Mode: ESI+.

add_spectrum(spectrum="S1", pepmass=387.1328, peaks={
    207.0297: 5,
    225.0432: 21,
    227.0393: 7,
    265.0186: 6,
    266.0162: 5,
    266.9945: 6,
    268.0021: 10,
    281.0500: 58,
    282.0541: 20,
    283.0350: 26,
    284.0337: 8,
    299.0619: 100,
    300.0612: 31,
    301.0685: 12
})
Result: Not annotated. Observed at 8.7 min.

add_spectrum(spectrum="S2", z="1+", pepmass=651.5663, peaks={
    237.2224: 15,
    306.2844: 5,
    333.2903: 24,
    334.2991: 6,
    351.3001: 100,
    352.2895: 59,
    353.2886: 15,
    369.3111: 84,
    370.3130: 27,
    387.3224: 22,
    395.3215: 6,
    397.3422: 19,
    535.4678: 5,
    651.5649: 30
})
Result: Likely formula C39H74N2O5 ([M+H]+, ion C39H75N2O5+). Likely class: Carboxylic acids and derivatives. Estimated probability 0.98. Observed at 9.9 min.
Peak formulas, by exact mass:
  651.5649 C39H75N2O5+ precursor
  397.3422 C23H45N2O3+
  387.3224 C21H43N2O4+
  369.3111 C21H41N2O3+
  351.3001 C21H39N2O2+
  333.2903 C21H37N2O+
Structure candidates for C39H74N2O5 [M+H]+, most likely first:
  CCCCCCCCC=CCCCCCCCC(=O)OC(CCCCCCCCCCCCC)CC(=O)NC(CCCN)C(=O)O (in silico) 8%
  CCCCCCCCC=CCCCCCCCC(=O)OC(CCCCCCCC)CCCCCCC(=O)NC(CCCN)C(=O)O 7%
  none of these 85%

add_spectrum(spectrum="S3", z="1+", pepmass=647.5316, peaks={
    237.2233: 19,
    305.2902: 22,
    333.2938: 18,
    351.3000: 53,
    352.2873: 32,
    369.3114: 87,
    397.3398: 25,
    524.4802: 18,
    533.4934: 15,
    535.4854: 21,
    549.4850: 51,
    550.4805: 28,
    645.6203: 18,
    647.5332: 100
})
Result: Likely formula C37H72N2O5 ([M+Na]+, ion C37H72N2NaO5+). Likely class: Carboxylic acids and derivatives. Another ion of the same compound would help confirm this. Estimated probability 0.90. Observed at 10.4 min.
Peak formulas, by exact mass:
  647.5332 C37H72N2NaO5+ precursor
  533.4934 C35H65O3+ (loss of C2H7N2NaO2)
  397.3398 C21H46N2NaO3+
  352.2873 C24H36N2+•
  351.3000 C21H39N2O2+

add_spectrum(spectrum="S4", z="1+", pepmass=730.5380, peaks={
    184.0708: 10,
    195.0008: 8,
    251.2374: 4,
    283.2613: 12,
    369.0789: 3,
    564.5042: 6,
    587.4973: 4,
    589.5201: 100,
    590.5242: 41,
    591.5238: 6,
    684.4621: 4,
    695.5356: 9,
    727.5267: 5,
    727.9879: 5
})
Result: Ion formula C40H77NO8P+; adduct and structure open. Likely class: Glycerophospholipids. Estimated probability 0.99. Observed at 10.5 min.
Peak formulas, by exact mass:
  589.5201 C38H69O4+ (loss of C2H8NO4P)

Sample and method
Instrument: maXis
Sample: run type: blank; method: C18 reversed phase, ESI, maXis Q-TOF
Title: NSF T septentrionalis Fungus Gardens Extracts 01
